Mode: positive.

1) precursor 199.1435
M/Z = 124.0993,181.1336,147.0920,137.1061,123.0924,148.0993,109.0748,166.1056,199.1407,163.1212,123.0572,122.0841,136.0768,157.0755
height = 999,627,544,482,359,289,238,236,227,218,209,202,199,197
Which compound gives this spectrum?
C10H19N2O2+; most likely C10H18N2O2 as [M+H]+. No structure assigned. RT = 77 s.
Peak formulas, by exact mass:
181.1336 C10H17N2O+ (H2O lost)
148.0993 C9H12N2+•
147.0920 C9H11N2+ (CH8O2 lost)
137.1061 C8H13N2+ (C2H6O2 lost)
136.0768 C8H10NO+ (C2H9NO lost)
123.0924 C7H11N2+ (C3H8O2 lost)
122.0841 C7H10N2+•
109.0748 C6H9N2+ (C4H10O2 lost)

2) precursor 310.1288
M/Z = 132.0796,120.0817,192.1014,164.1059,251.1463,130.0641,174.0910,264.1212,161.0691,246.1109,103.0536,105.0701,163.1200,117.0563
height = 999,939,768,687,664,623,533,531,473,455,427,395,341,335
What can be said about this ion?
Best ion formula, uncertain: C15H20NO6+. RT = 88 s.
Peak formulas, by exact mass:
264.1212 C14H18NO4+ (CH2O2 lost)
246.1109 C14H16NO3+ (CH2O2 + H2O lost)
192.1014 C11H14NO2+
174.0910 C11H12NO+
164.1059 C10H14NO+
132.0796 C9H10N+
130.0641 C9H8N+
120.0817 C8H10N+
117.0563 C8H7N+•
105.0701 C8H9+
103.0536 C8H7+

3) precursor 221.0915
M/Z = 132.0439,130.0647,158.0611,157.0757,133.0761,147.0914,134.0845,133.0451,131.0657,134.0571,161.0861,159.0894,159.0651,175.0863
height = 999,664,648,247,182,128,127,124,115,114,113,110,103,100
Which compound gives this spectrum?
Composition C11H13N2O3+; not identified further. RT = 91 s.
Peak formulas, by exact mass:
175.0863 C10H11N2O+ (CH2O2 lost)
158.0611 C10H8NO+ (CH5NO2 lost)
157.0757 C10H9N2+ (CH2O2 + H2O lost)
147.0914 C9H11N2+ (C2H2O3 lost)
134.0845 C8H10N2+•
133.0761 C8H9N2+ (C3H4O3 lost)
132.0439 C8H6NO+ (C3H7NO2 lost)
130.0647 C9H8N+ (C2H5NO3 lost)

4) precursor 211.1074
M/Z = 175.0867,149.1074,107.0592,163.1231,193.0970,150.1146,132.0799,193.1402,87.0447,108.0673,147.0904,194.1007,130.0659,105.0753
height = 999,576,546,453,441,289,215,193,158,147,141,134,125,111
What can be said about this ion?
C10H15N2O3+; most likely C10H14N2O3 as [M+H]+. No structure assigned. RT = 95 s.
Peak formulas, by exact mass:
193.0970 C10H13N2O2+ (H2O lost)
175.0867 C10H11N2O+ (2 H2O lost)
150.1146 C9H14N2+•
149.1074 C9H13N2+ (CH2O3 lost)
132.0799 C9H10N+ (CH5NO3 lost)
130.0659 C9H8N+ (CH7NO3 lost)
108.0673 C6H8N2+•
107.0592 C6H7N2+
87.0447 C4H7O2+

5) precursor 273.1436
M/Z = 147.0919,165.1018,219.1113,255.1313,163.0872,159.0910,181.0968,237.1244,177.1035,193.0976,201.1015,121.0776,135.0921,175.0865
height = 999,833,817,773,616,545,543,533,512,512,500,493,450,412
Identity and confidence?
C12H21N2O5+; most likely C12H20N2O5 as [M+H]+. No structure assigned. Likely class: Diazines. RT = 96 s.
Peak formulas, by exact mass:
237.1244 C12H17N2O3+ (2 H2O lost)
219.1113 C12H15N2O2+ (3 H2O lost)
201.1015 C12H13N2O+ (H8O4 lost)
193.0976 C10H13N2O2+ (C2H8O3 lost)
181.0968 C9H13N2O2+ (C3H8O3 lost)
177.1035 C10H13N2O+ (C2H8O4 lost)
175.0865 C10H11N2O+ (C2H10O4 lost)
165.1018 C9H13N2O+
163.0872 C9H11N2O+
159.0910 C10H11N2+
147.0919 C9H11N2+
135.0921 C8H11N2+
Structure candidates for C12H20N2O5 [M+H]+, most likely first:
4-[5-(3,4-dihydroxybutyl)pyrazin-2-yl]butane-1,2,3-triol, OCC(O)CCc1cnc(CC(O)C(O)CO)cn1, p=18%
other, p=82%

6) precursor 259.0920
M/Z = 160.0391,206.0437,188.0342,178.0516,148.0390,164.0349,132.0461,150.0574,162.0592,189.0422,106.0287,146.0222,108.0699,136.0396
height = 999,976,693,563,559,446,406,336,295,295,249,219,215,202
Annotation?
Composition C10H15N2O6+; not identified further. RT = 104 s.
Peak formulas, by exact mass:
206.0437 C10H8NO4+ (2 H2O + NH3 lost)
189.0422 C10H7NO3+•
188.0342 C10H6NO3+ (H9NO3 lost)
164.0349 C8H6NO3+ (C2H9NO3 lost)
160.0391 C9H6NO2+ (CH9NO4 lost)
148.0390 C8H6NO2+
136.0396 C7H6NO2+
106.0287 C6H4NO+

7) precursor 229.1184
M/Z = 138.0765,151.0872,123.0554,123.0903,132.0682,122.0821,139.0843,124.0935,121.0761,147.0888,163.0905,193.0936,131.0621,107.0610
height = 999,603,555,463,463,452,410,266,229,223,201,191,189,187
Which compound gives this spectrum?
C10H17N2O4+; most likely C10H16N2O4 as [M+H]+. No structure assigned. Likely class: Diazines. RT = 108 s.
Peak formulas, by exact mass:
151.0872 C8H11N2O+ (C2H6O3 lost)
138.0765 C4H12NO4+ (C6H5N lost)
132.0682 C8H8N2+•
123.0554 C6H7N2O+
122.0821 C4H12NO3+
121.0761 C7H9N2+
107.0610 C6H7N2+
Structure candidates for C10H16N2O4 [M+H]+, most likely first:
1-(5-ethylpyrazin-2-yl)butane-1,2,3,4-tetrol, CCc1cnc(C(O)C(O)C(O)CO)cn1, p=18%
1-(6-ethylpyrazin-2-yl)butane-1,2,3,4-tetrol, CCc1cncc(C(O)C(O)C(O)CO)n1, p=14%
1-(5,6-dimethylpyrazin-2-yl)butane-1,2,3,4-tetrol, Cc1ncc(C(O)C(O)C(O)CO)nc1C, p=4%
other, p=64%

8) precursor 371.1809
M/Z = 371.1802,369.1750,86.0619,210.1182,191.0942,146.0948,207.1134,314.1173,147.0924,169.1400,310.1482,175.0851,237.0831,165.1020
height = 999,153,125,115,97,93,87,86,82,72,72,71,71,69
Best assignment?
No confident match or formula. RT = 110 s

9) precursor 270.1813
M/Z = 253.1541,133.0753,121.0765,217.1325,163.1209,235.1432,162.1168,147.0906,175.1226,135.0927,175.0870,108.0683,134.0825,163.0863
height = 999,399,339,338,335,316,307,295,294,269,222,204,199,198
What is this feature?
C13H24N3O3+; most likely C13H23N3O3 as [M+H]+. No structure assigned. Likely class: Diazines. RT = 112 s.
Peak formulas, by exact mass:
253.1541 C13H21N2O3+ (NH3 lost)
235.1432 C13H19N2O2+ (H2O + NH3 lost)
217.1325 C13H17N2O+ (2 H2O + NH3 lost)
175.1226 C11H15N2+ (C2H9NO3 lost)
175.0870 C10H11N2O+ (C3H13NO2 lost)
147.0906 C9H11N2+
135.0927 C8H11N2+
133.0753 C8H9N2+
121.0765 C7H9N2+
108.0683 C6H8N2+•

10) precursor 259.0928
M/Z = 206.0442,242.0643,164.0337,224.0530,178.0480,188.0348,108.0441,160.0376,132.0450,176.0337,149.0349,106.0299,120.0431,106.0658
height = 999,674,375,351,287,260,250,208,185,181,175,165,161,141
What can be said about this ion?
C10H15N2O6+; most likely C10H11NO6 as [M+NH4]+. No structure assigned. RT = 136 s.
Peak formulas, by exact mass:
242.0643 C10H12NO6+ (NH3 lost)
206.0442 C10H8NO4+ (2 H2O + NH3 lost)
188.0348 C10H6NO3+ (H9NO3 lost)
176.0337 C9H6NO3+ (CH9NO3 lost)
164.0337 C8H6NO3+ (C2H9NO3 lost)
149.0349 C7H5N2O2+
132.0450 C8H6NO+
120.0431 C7H6NO+
108.0441 C6H6NO+
106.0658 C7H8N+
106.0299 C6H4NO+

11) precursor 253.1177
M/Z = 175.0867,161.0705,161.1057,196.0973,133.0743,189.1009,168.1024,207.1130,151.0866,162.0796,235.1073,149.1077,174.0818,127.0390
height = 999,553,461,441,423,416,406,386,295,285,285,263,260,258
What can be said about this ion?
C12H17N2O4+; most likely C12H16N2O4 as [M+H]+. No structure assigned. RT = 137 s.
Peak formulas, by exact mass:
235.1073 C12H15N2O3+ (H2O lost)
207.1130 C11H15N2O2+ (CH2O2 lost)
196.0973 C10H14NO3+ (C2H3NO lost)
189.1009 C11H13N2O+ (CH2O2 + H2O lost)
175.0867 C10H11N2O+ (C2H6O3 lost)
168.1024 C9H14NO2+ (C3H3NO2 lost)
162.0796 C9H10N2O+•
161.0705 C9H9N2O+ (C3H8O3 lost)
151.0866 C8H11N2O+
149.1077 C9H13N2+
127.0390 C6H7O3+
Structure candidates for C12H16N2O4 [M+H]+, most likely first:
3-ethyl-2,5-pyrazinedipropanoic acid, CCc1nc(CCC(=O)O)cnc1CCC(=O)O, p=29%
OCC1OCCc2nc3c(nc21)CCOC3CO, p=3%
other, p=68%

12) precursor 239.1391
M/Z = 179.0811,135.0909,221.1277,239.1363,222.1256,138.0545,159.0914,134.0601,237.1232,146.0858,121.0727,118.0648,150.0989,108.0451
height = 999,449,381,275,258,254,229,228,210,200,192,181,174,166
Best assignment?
Best ion formula, uncertain: C12H19N2O3+. RT = 138 s.
Peak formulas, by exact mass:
239.1363 C12H19N2O3+ precursor
221.1277 C12H17N2O2+ (H2O lost)
179.0811 C9H11N2O2+ (C3H8O lost)
159.0914 C10H11N2+ (C2H8O3 lost)
138.0545 C7H8NO2+
135.0909 C8H11N2+
134.0601 C8H8NO+
118.0648 C8H8N+
108.0451 C6H6NO+

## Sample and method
Source: Solanum tuberosum
Acquired on: maXis Impact
Strain: Atlantic
Method: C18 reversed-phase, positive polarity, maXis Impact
Material: potato tuber
Flesh color: White
Treatment: Fries
Project: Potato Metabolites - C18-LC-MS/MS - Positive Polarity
Keywords: Potato metabolites
MassIVE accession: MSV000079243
